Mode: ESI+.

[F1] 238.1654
Minor: 98.0606 [C5H8NO+]; 106.0690; 128.0709 [C6H10NO2+]; 130.1228 [C7H16NO+]; 160.1334 [C8H18NO2+ loss of C2H6O3]
Moderate: 88.1127 [C5H14N+]; 100.1126 [C6H14N+]; 123.0556; 202.0899; 238.1638 [C10H24NO5+ (precursor)]
Major: 89.0425; 146.0813; 202.1439 [C10H20NO3+ loss of 2 H2O]; 220.0996; 220.1545 [C10H22NO4+ loss of H2O]
The ion is C10H24NO5+. Another ion of the same compound would help confirm this. RT 0.6 min.

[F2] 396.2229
Minor: 83.0498 [C5H7O+]; 100.1127 [C6H14N+]; 111.0445 [C6H7O2+]; 129.0548 [C6H9O3+]; 166.0863 [C9H12NO2+]; 246.1340 [C11H20NO5+]; 396.2272 [C17H34NO9+ (precursor)]
Moderate: 120.0812 [C8H10N+]; 214.1438 [C11H20NO3+]; 360.2022 [C17H30NO7+ loss of 2 H2O]; 378.2133 [C17H32NO8+ loss of H2O]
Major: 232.1545 [C11H22NO4+]
Precursor ion composition C17H34NO9+; no structure assigned. RT 0.7 min.

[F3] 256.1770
Minor: 98.0605 [C5H8NO+]
Moderate: 169.1338 [C9H17N2O+ loss of C2H5N3O]; 239.1507 [C11H19N4O2+ loss of NH3]
Major: 197.1288 [C10H17N2O2+ loss of CH5N3]; 256.1768 [C11H22N5O2+ (precursor)]
Ion C11H22N5O2+, likely [M+H]+ of C11H21N5O2; structure open. RT 0.8 min.
Ranked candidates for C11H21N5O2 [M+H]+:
- CC(C)C1NC(=O)C(CCCNC(=N)N)NC1=O (in silico): 0.15
- CC1CC(C(N)=O)NC(=O)C1CCCN=C(N)N: 0.03
- CC1CC(NC(=O)CCCCN=C(N)N)C(=O)N1: 0.03
- something else: 0.79

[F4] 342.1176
Minor: 97.0289 [C5H5O2+]; 156.0802 [C11H10N+]
Moderate: 85.0291 [C4H5O2+]; 91.0548 [C7H7+]; 110.0718; 116.0709 [C5H10NO2+]; 130.0654 [C9H8N+]; 132.0809 [C9H10N+]; 144.0810 [C10H10N+]; 162.0915 [C10H12NO+]; 166.0862 [C9H12NO2+]; 171.0806 [C12H11O+]; 198.0916 [C13H12NO+]; 260.0917 [C14H14NO4+ loss of CH6O4]; 296.1131 [C14H18NO6+ loss of CH2O2]; 342.1184 [C15H20NO8+ (precursor)]
Major: 120.0811 [C8H10N+]; 210.0504; 244.0971 [C14H14NO3+ loss of CH6O5]; 278.1024 [C14H16NO5+ loss of CH2O2 + H2O]; 306.0973 [C15H16NO6+ loss of 2 H2O]; 324.1080 [C15H18NO7+ loss of H2O]
Ion C15H20NO8+, likely [M+H]+ of C15H19NO8; structure open. RT 0.9 min.
Ranked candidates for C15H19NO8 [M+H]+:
- O=C(O)C(Cc1ccccc1)NC(=O)C1OC(O)C(O)C(O)C1O (in silico): 0.11
- O=CC(O)C(O)C(O)C(O)C(=O)NC(Cc1ccccc1)C(=O)O (in silico): 0.05
- something else: 0.84

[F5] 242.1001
Minor: 84.0815 [C5H10N+]; 141.1024; 153.0524 [C6H10NaO3+ loss of C3H7NO2]; 182.1154; 196.1448; 197.1650; 206.1156
Moderate: 83.0611; 95.0109 [C3H4NaO2+]; 112.0374 [C3H7NNaO2+]; 152.1048 [C7H15NNaO+ loss of C2H2O4]; 224.0900 [C9H15NNaO4+ loss of H2O]; 225.1600
Major: 113.0214 [C3H6NaO3+]; 242.1002 [C9H17NNaO5+ (precursor)]
Ion C9H17NNaO5+, likely [M+Na]+ of C9H17NO5; structure open. RT 0.9 min.
Ranked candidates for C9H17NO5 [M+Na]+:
- pantothenic acid, CC(C)(CO)C(O)C(=O)NCCC(=O)O: 0.24
- something else: 0.76

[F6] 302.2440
Minor: 84.0814 [C5H10N+]; 112.1125 [C7H14N+]; 114.0917 [C6H12NO+]; 196.1334; 208.0604
Moderate: 107.0496 [C7H7O+]; 162.0551; 187.1078 [C8H15N2O3+]; 231.1704 [C11H23N2O3+ loss of C4H9N]
Major: 116.0710 [C5H10NO2+]; 159.1129 [C7H15N2O2+]; 214.1439 [C11H20NO3+ loss of C4H12N2]; 285.2173 [C15H29N2O3+ loss of NH3]; 302.2439 [C15H32N3O3+ (precursor)]
Ion C15H32N3O3+, likely [M+H]+ of C15H31N3O3; structure open. RT 1.1 min.
Ranked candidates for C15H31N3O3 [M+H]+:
- NCCCCNCCCNC(=O)CCCCCCC(=O)O (in silico): 0.07
- NCCCNCCCCNC(=O)CCCCCCC(=O)O (in silico): 0.05
- something else: 0.88

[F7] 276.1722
Minor: 112.0761 [C6H10NO+]; 117.0661 [C4H9N2O2+]; 130.0654 [C9H8N+]; 138.0552 [C7H8NO2+]; 145.0610; 186.1279 [C13H16N+ loss of C2H6N2O2]; 203.0816 [C11H11N2O2+ loss of C4H11N]; 218.0700; 258.0652
Moderate: 84.0815 [C5H10N+]; 86.0971 [C5H12N+]; 91.0549 [C7H7+]; 120.0812 [C8H10N+]; 129.1025 [C6H13N2O+]; 132.1022 [C6H14NO2+]; 175.0868 [C10H11N2O+]; 231.1496 [C14H19N2O+ loss of CH3NO]
Major: 259.1444 [C15H19N2O2+ loss of NH3]; 276.1708 [C15H22N3O2+ (precursor)]
The ion is C15H22N3O2+. RT 1.2 min.
Ranked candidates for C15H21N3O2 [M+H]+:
- 3-(4-aminobutyl)-6-benzylpiperazine-2,5-dione, NCCCCC1NC(=O)C(Cc2ccccc2)NC1=O: 0.41
- something else: 0.59

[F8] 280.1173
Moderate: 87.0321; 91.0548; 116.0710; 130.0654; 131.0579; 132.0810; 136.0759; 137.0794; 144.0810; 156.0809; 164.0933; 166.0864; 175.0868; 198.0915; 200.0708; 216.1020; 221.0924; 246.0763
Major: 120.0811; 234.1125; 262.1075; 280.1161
Not annotated. RT 1.5 min.

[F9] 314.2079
Minor: 83.0610 [C4H7N2+]; 84.0815 [C5H10N+]; 86.0971 [C5H12N+]; 95.0610 [C5H7N2+]; 116.0710 [C5H10NO2+]; 199.1075 [C9H15N2O3+]; 209.0263; 213.1235 [C10H17N2O3+]; 227.1391 [C11H19N2O3+ loss of C4H9NO]; 296.1580
Moderate: 171.1129 [C8H15N2O2+]
Major: 110.0718 [C5H8N3+]; 156.0770 [C6H10N3O2+]; 314.2074 [C15H28N3O4+ (precursor)]
Best ion formula, uncertain: C15H28N3O4+. Another ion of the same compound would help confirm this. RT 1.5 min.

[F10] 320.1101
Minor: 130.0653 [C9H8N+]; 132.0809 [C9H10N+]; 233.1498; 240.0993 [C13H15NNaO2+ loss of CH4O4]; 302.1706
Moderate: 86.0971 [C5H12N+]; 98.0606 [C5H8NO+]; 113.0214 [C3H6NaO3+]; 132.1021 [C6H14NO2+]; 143.0817; 144.0809 [C10H10N+]; 159.0919; 161.0922; 170.0602 [C11H8NO+]; 171.0507; 188.0684 [C9H11NNaO2+]; 189.0872; 302.0989 [C14H17NNaO5+ loss of H2O]; 303.0977
Major: 116.0710 [C5H10NO2+]; 230.0789 [C11H13NNaO3+ loss of C3H6O3]; 320.1105 [C14H19NNaO6+ (precursor)]
Ion C14H19NNaO6+, likely [M+Na]+ of C14H19NO6; structure open. Class: Carboxylic acids and derivatives. RT 1.6 min.
Ranked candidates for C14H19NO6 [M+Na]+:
- O=C(O)C(Cc1ccccc1)NCC(=O)C(O)C(O)CO: 0.09
- O=CC(NC(Cc1ccccc1)C(=O)O)C(O)C(O)CO (in silico): 0.09
- something else: 0.82

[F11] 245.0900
Minor: 83.0497 [C5H7O+]; 84.0449 [C4H6NO+]; 86.0605 [C4H8NO+]; 111.0444 [C6H7O2+]; 116.0707 [C5H10NO2+]; 120.0811 [C8H10N+]; 128.1071; 128.1435; 129.1023; 140.1069 [C8H14NO+]; 142.0628 [C8H9NNa+]; 177.0502; 179.0818 [C9H11N2O2+ loss of C2H3NaO]; 181.0974 [C9H13N2O2+ loss of C2HNaO]; 186.1126; 199.1447
Moderate: 84.0814 [C5H10N+]; 86.0971 [C5H12N+]; 89.0426; 98.0219 [C2H5NNaO2+]; 100.1127
Major: 245.0900 [C11H14N2NaO3+ (precursor)]
Ion C11H14N2NaO3+, likely [M+Na]+ of C11H14N2O3; structure open. RT 1.6 min.
Ranked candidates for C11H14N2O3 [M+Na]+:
- Glycyl-phenylalanine, NCC(=O)NC(Cc1ccccc1)C(=O)O: 0.19
- something else: 0.81

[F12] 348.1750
Minor: 101.0714 [C4H9N2O+]; 130.0866 [C6H12NO2+]; 243.1343 [C11H19N2O4+]
Moderate: 84.0451 [C4H6NO+]; 84.0815 [C5H10N+]; 102.0553 [C4H8NO2+]; 116.0712 [C5H10NO2+]; 126.0554 [C6H8NO2+]; 129.0662 [C5H9N2O2+]; 132.1022 [C6H14NO2+]; 138.0527; 144.0657 [C6H10NO3+]; 145.0974 [C6H13N2O2+]; 154.0501 [C7H8NO3+]; 201.1234 [C9H17N2O3+]; 202.1441 [C10H20NO3+]; 247.1289 [C10H19N2O5+]; 251.1369
Major: 86.0971 [C5H12N+]; 171.0767 [C7H11N2O3+]; 189.0873 [C7H13N2O4+]; 217.0822 [C8H13N2O5+]
Ion C14H26N3O7+, likely [M+H]+ of C14H25N3O7; structure open. RT 2.0 min.

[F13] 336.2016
Minor: 99.0447 [C5H7O2+]; 116.0711 [C5H10NO2+]; 117.0550 [C5H9O3+]; 150.0585; 184.1335 [C10H18NO2+]; 187.1079
Moderate: 146.0814 [C6H12NO3+]; 159.1130; 220.1546 [C10H22NO4+]
Major: 202.1440 [C10H20NO3+]; 318.1914 [C15H28NO6+ loss of H2O]
Formula only (level 4): C15H29NO7, [M+H]+. RT 2.1 min.

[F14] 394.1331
Moderate: 84.0814 [C5H10N+]; 85.0291 [C4H5O2+]; 86.0971 [C5H12N+]; 122.0605 [C7H8NO+]; 134.0603 [C8H8NO+]; 136.0396 [C7H6NO2+]; 138.0552 [C7H8NO2+]; 220.0603; 256.0817 [C11H14NO6+]
Major: 150.0553 [C8H8NO2+]; 151.0393 [C8H7O3+]; 178.0501 [C9H8NO3+]; 179.0341 [C9H7O4+]; 182.0450 [C8H8NO4+]; 196.0608 [C9H10NO4+]; 232.1544 [C11H22NO4+]; 238.0712; 298.0928 [C13H16NO7+ loss of C2H8O4]; 316.1031 [C13H18NO8+ loss of C2H6O3]; 358.1133 [C15H20NO9+ loss of 2 H2O]; 376.1230 [C15H22NO10+ loss of H2O]; 376.1965
Ion C15H24NO11+, likely [M+H]+ of C15H23NO11; structure open. RT 2.2 min.
Ranked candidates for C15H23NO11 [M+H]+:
- CC(=O)NC1C(O)CC(O)(C(=O)O)OC1C(OC(C)=O)C(O)COC(C)=O: 0.24
- CC(=O)NC1C(O)CC(O)(C(=O)O)OC1C(O)C(COC(C)=O)OC(C)=O: 0.07
- CC(=O)NC(C(O)CC(=O)C(=O)O)C(O)C(OC(C)=O)C(O)COC(C)=O: 0.04
- something else: 0.65

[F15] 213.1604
Minor: 81.0454 [C4H5N2+]; 84.0815 [C5H10N+]; 86.0971 [C5H12N+]; 95.0610 [C5H7N2+]; 109.0654 [C7H9O+]; 110.0717; 116.0709 [C5H10NO2+ loss of C6H11N]; 141.1020 [C7H13N2O+ loss of C4H8O]; 143.0817 [C6H11N2O2+ loss of C5H10]; 149.0969 [C10H13O+ loss of CH8N2O]; 149.1062; 151.1236 [C9H15N2+ loss of C2H6O2]; 153.1024 [C8H13N2O+ loss of C3H8O]; 165.1020 [C9H13N2O+ loss of C2H8O]; 165.1389 [C10H17N2+ loss of CH4O2]; 167.1181 [C9H15N2O+ loss of C2H6O]; 177.1040; 185.1285 [C9H17N2O2+ loss of C2H4]; 195.1151
Moderate: 125.0713 [C6H9N2O+ loss of C5H12O]; 195.1496 [C11H19N2O+ loss of H2O]
Major: 213.1600 [C11H21N2O2+ (precursor)]
The ion is C11H21N2O2+. RT 2.3 min.

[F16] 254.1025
Moderate: 84.0815 [C5H10N+]; 87.0448 [C4H7O2+]; 110.0719; 119.0495 [C8H7O+]; 123.0445 [C7H7O2+]; 135.0682 [C8H9NO+•]; 145.0651 [C10H9O+]; 156.0771; 162.0914 [C10H12NO+ loss of C2H4O4]; 163.0755 [C10H11O2+ loss of C2H5NO3]; 165.0547 [C9H9O3+ loss of C3H7NO2]; 190.0866 [C11H12NO2+ loss of CH2O2 + H2O]; 222.0744; 224.1259; 236.0932 [C12H14NO4+ loss of H2O]
Major: 105.0704 [C8H9+]; 191.0706 [C11H11O3+ loss of CH5NO2]; 195.0655 [C10H11O4+ loss of C2H5NO]; 208.0972 [C11H14NO3+ loss of CH2O2]; 236.1281; 237.0762 [C12H13O5+ loss of NH3]; 254.1021 [C12H16NO5+ (precursor)]
Ion C12H16NO5+, likely [M+H]+ of C12H15NO5; structure open. RT 2.4 min.

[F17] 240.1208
Minor: 84.0816 [C5H10N+]; 86.0969 [C5H12N+]; 89.0604 [C4H9O2+]; 90.0638; 108.0450 [C6H6NO+]; 110.0719; 116.0709 [C5H10NO2+]; 120.0810 [C8H10N+]; 126.0554 [C6H8NO2+]; 138.0550 [C7H8NO2+]; 151.0215; 179.1047 [C9H16NaO2+ loss of CH3NO2]; 180.0656; 194.0810; 204.1027; 208.0965; 222.0768; 222.1114 [C10H17NNaO3+ loss of H2O]; 223.0935 [C10H16NaO4+ loss of NH3]
Moderate: 195.0996 [C9H16NaO3+ loss of CH3NO]; 198.0764
Major: 240.1211 [C10H19NNaO4+ (precursor)]
The ion is C10H19NNaO4+. Another ion of the same compound would help confirm this. RT 2.4 min.

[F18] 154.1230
Minor: 80.0501 [C5H6N+ loss of C4H10O]; 81.0707 [C6H9+ loss of C3H7NO]; 82.0657 [C5H8N+ loss of C4H8O]; 84.0815 [C5H10N+ loss of C4H6O]; 94.0657 [C6H8N+ loss of C3H8O]; 95.0860 [C7H11+ loss of C2H5NO]; 111.0808 [C7H11O+ loss of C2H5N]; 111.1173 [C8H15+ loss of HNCO]; 112.0761 [C6H10NO+ loss of C3H6]; 126.0555; 126.0918 [C7H12NO+ loss of C2H4]; 137.0600
Moderate: 91.0549 [C7H7+ loss of C2H9NO]; 93.0706 [C7H9+ loss of C2H7NO]; 108.0814 [C7H10N+ loss of C2H6O]; 109.1017 [C8H13+ loss of CH3NO]; 113.0351; 119.0859 [C9H11+ loss of H2O + NH3]; 136.0760; 136.1124 [C9H14N+ loss of H2O]; 137.0962 [C9H13O+ loss of NH3]
Major: 154.1229 [C9H16NO+ (precursor)]
The ion is C9H16NO+. RT 2.4 min.
Ranked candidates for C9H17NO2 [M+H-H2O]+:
- gabapentin, NCC1(CC(=O)O)CCCCC1: 0.18
- 2-aminonon-5-enoic acid, CCCC=CCCC(N)C(=O)O: 0.03
- something else: 0.79

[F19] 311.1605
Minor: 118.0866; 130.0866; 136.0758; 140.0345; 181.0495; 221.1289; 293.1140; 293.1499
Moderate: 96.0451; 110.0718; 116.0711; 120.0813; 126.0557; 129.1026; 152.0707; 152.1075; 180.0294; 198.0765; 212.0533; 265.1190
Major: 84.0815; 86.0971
Unassigned. RT 2.5 min.

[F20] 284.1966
Minor: 83.0611 [C4H7N2+]; 84.0815 [C5H10N+]; 86.0972 [C5H12N+]; 89.0424; 95.0610 [C5H7N2+]; 112.0875 [C5H10N3+]; 116.0710 [C5H10NO2+]; 141.0655; 223.1804 [C13H23N2O+ loss of CH3NO2]; 239.1760 [C13H23N2O2+ loss of CH3NO]; 240.2080 [C13H26N3O+ loss of CO2]
Moderate: 156.0770 [C6H10N3O2+]; 225.0761; 238.1917 [C13H24N3O+ loss of CH2O2]
Major: 110.0718 [C5H8N3+]; 284.1972 [C14H26N3O3+ (precursor)]
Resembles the [M+H]+ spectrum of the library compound (CCCCCCCCC(=O)NC(Cc1c[nH]cn1)C(=O)O, m/z 296.1969); the precursor differs by -C. Ion C14H26N3O3+, neutral C14H25N3O3. The formula is firmer than the structure. RT 2.5 min.

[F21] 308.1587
Minor: 84.0815 [C5H10N+]; 86.0971 [C5H12N+]; 98.0218 [C2H5NNaO2+]; 115.0870 [C5H11N2O+]; 120.0812 [C8H10N+]; 143.0819 [C6H11N2O2+]; 166.0865 [C9H12NO2+]; 267.1682
Moderate: 138.0528 [C5H9NNaO2+]
Major: 211.1056 [C8H16N2NaO3+ loss of C5H7NO]; 308.1589 [C13H23N3NaO4+ (precursor)]
Ion C13H23N3NaO4+, likely [M+Na]+ of C13H23N3O4; structure open. RT 2.7 min.

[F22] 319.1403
Minor: 86.0971 [C5H12N+]; 87.0560 [C3H7N2O+]; 116.0711 [C5H10NO2+]; 160.0970 [C7H14NO3+]; 187.0869 [C11H11N2O+]; 239.0820 [C14H11N2O2+ loss of CH8N2O2]
Moderate: 95.0610 [C5H7N2+]; 114.0918 [C6H12NO+]; 130.0654 [C9H8N+]; 132.0811 [C9H10N+]; 146.0603 [C9H8NO+]; 159.0919 [C10H11N2+]; 205.0974 [C11H13N2O2+]; 211.0869 [C13H11N2O+]; 243.0767 [C13H11N2O3+ loss of C2H8N2O]; 260.0985; 284.1033 [C15H14N3O3+ loss of H2O + NH3]; 285.0872; 301.1181; 302.1137 [C15H16N3O4+ loss of NH3]
Major: 188.0709 [C11H10NO2+]; 319.1389 [C15H19N4O4+ (precursor)]
Ion C15H19N4O4+, likely [M+H]+ of C15H18N4O4; structure open. RT 2.7 min.
Ranked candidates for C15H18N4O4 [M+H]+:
- Asn-Trp, NC(=O)CC(N)C(=O)NC(Cc1c[nH]c2ccccc12)C(=O)O: 0.49
- something else: 0.51

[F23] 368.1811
Moderate: 84.0451 [C4H6NO+]; 84.0815 [C5H10N+]; 86.0971 [C5H12N+]; 110.0717 [C5H8N3+]; 112.0760 [C6H10NO+]; 116.0710 [C5H10NO2+]; 120.0813 [C8H10N+]; 143.1182 [C7H15N2O+]; 152.0708 [C8H10NO2+]; 157.0974 [C7H13N2O2+]; 166.0865 [C9H12NO2+]; 198.0757 [C9H12NO4+]; 251.1398 [C13H19N2O3+]; 265.1547 [C14H21N2O3+]; 267.1351 [C13H19N2O4+]; 297.1450 [C14H21N2O5+ loss of C3H5NO]; 306.1449 [C15H20N3O4+ loss of C2H6O2]; 324.2282
Major: 130.0866 [C6H12NO2+]; 175.1081 [C7H15N2O3+]; 203.1029 [C8H15N2O4+]; 368.1810 [C17H26N3O6+ (precursor)]
Ion C17H26N3O6+, likely [M+H]+ of C17H25N3O6; structure open. RT 2.8 min.

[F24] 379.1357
Minor: 230.1035; 242.1040; 347.1104 [C14H15N6O5+ loss of CH4O]; 361.1261 [C15H17N6O5+ loss of H2O]
Moderate: 116.0711 [C5H10NO2+]; 204.0883 [C9H10N5O+]; 240.0883; 246.0989; 258.0990
Major: 216.0883; 286.0938 [C13H12N5O3+ loss of C2H7NO3]; 379.1362 [C15H19N6O6+ (precursor)]
Ion C15H19N6O6+, likely [M+H]+ of C15H18N6O6; structure open. RT 2.9 min.
Ranked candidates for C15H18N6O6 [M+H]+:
- COC(=O)NC(C(=O)O)C(O)Cc1c(C)nc2n(C)c3nc[nH]c3c(=O)n12 (in silico): 0.22
- something else: 0.78

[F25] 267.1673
Minor: 81.0704 [C6H9+]; 84.0815 [C5H10N+]; 85.0404 [C3H5N2O+]; 86.0971 [C5H12N+]; 97.0652 [C6H9O+]; 116.0712 [C5H10NO2+]; 120.0811 [C8H10N+]; 123.0554 [C6H7N2O+]; 156.1151; 166.0867 [C9H12NO2+]; 177.1020; 179.1182 [C10H15N2O+ loss of C2H9NaO2]; 193.1702 [C12H21N2+ loss of H3NaO3]; 209.0779; 221.1320; 222.1470 [C11H21NNaO2+ loss of CH3NO]; 223.1069 [C9H16N2NaO3+ loss of C3H8]; 249.1308; 249.1602
Moderate: 154.0841 [C6H13NNaO2+]; 249.1095
Major: 267.1679 [C12H24N2NaO3+ (precursor)]
Ion C12H24N2NaO3+, likely [M+Na]+ of C12H24N2O3; structure open. Class: Carboxylic acids and derivatives. RT 3.0 min.
Ranked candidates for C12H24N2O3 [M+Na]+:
- Leucylleucine, CC(C)CC(N)C(=O)NC(CC(C)C)C(=O)O: 0.09
- H-Ile-Leu-OH, CCC(C)C(N)C(=O)NC(CC(C)C)C(=O)O: 0.06
- something else: 0.85

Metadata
Organism or sample type: Mus musculus
Acquired on: Q Exactive
Study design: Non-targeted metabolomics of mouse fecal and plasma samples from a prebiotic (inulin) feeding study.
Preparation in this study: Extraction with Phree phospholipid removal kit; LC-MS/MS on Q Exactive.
Treatment: inulin prebiotic
Material: feces
Extract: Phree phospholipid removal kit
Title: Plasma and Fecal Samples
Repository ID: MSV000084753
